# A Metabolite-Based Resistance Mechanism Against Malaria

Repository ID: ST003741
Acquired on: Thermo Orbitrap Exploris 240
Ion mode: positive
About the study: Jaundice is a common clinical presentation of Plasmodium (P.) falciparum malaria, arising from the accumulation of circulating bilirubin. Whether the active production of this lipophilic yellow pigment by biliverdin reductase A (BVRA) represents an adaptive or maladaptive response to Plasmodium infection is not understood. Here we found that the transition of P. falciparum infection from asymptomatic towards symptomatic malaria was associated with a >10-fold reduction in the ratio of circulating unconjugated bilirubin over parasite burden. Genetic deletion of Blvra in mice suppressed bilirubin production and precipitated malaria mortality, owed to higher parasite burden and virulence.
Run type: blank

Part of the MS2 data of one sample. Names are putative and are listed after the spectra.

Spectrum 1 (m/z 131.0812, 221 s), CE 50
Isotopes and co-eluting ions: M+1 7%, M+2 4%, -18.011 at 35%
43.060 38
44.049 100 C2H6N+
56.064 41
Spectrum 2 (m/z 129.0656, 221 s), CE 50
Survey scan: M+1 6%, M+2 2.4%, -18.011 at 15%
42.034 100 C2H4N+
59.061 69 C2H7N2+
71.068 38
74.098 34
Spectrum 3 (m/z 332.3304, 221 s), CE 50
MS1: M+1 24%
58.065 38 C3H8N+
91.054 100 C7H7+
240.239 2
240.269 25 C16H34N+
240.300 1
332.331 63 C23H42N+ (precursor)
Spectrum 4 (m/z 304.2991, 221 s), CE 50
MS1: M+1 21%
58.065 39 C3H8N+
76.086 2
84.986 2
91.054 100 C7H7+
212.237 25 C14H30N+
304.300 79 C21H38N+ (precursor)
Spectrum 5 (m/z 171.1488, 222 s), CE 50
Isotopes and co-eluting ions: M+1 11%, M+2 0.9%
46.065 100 C2H8N+
55.054 32 C4H7+
72.044 84 C3H6NO+
83.085 30 C6H11+
89.071 69 C3H9N2O+
171.150 39 C9H19N2O+ (precursor)
Spectrum 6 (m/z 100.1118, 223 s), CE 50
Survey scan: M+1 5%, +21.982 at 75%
55.054 21 C4H7+
75.892 20
83.086 33 C6H11+
100.112 100 C6H14N+ (precursor)
Spectrum 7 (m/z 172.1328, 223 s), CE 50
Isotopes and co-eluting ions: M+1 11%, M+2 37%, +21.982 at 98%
48.909 42
67.054 100 C5H7+
109.102 60 C8H13+
137.940 45
Spectrum 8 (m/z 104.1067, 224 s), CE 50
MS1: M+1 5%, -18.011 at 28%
54.065 5
58.065 6 C3H8N+
60.081 24 C3H10N+
104.107 100 C5H14NO+ (precursor)
Spectrum 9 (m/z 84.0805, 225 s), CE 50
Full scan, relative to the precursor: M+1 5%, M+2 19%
42.034 100 C2H4N+
80.043 15
84.081 16 C5H10N+ (precursor)
Spectrum 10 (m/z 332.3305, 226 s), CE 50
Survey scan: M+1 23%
57.070 1
58.065 43 C3H8N+
91.054 100 C7H7+
240.268 28 C16H34N+
332.331 79 C23H42N+ (precursor)
Spectrum 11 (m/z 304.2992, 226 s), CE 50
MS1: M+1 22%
58.065 36 C3H8N+
91.054 100 C7H7+
107.934 2
212.238 28 C14H30N+
304.299 60 C21H38N+ (precursor)
Spectrum 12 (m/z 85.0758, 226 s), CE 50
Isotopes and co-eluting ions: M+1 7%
42.034 29 C2H4N+
44.049 100 C2H6N+
52.969 13
85.076 37 C4H9N2+ (precursor)

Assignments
1 (131.0812): Ion formula C5H11N2O2+; adduct and structure open.
2 (129.0656): Ion formula C5H9N2O2+; adduct and structure open. Confidence 0.96.
3 (332.3304): Ion formula C23H42N+; adduct and structure open.
4 (304.2991): Ion formula C21H38N+; adduct and structure open.
5 (171.1488): C9H18N2O, seen as [M+H]+; assigned to 3-Cyclohexyl-1,1-dimethylurea, CN(C)C(=O)NC1CCCCC1. Class: Organic carbonic acids and derivatives. Confidence 0.92.
Ranked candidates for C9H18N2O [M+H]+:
0.92 3-Cyclohexyl-1,1-dimethylurea, CN(C)C(=O)NC1CCCCC1
0.08 something else
6 (100.1118): Ion formula C6H14N+; adduct and structure open. Confidence 1.00.
7 (172.1328): Ion formula C9H18NO2+; adduct and structure open. Confidence 0.98.
8 (104.1067): Ion formula C5H14NO+; adduct and structure open.
9 (84.0805): Ion formula C5H10N+; adduct and structure open. Possibly formed in the source.
10 (332.3305): Benzyl-dimethyl-tetradecylammonium, CCCCCCCCCCCCCC[N+](C)(C)Cc1ccccc1 or a close isomer (C23H42N, [M]+).
Ranked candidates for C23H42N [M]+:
0.97 Benzyl-dimethyl-tetradecylammonium, CCCCCCCCCCCCCC[N+](C)(C)Cc1ccccc1
0.03 something else
11 (304.2992): Benzododecinium, CCCCCCCCCCCC[N+](C)(C)Cc1ccccc1 or a close isomer (C21H38N, [M]+). Confidence 0.97.
Ranked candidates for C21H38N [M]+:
0.97 Benzododecinium, CCCCCCCCCCCC[N+](C)(C)Cc1ccccc1
0.03 something else
12 (85.0758): Ion formula C4H9N2+; adduct and structure open. Confidence 0.94.
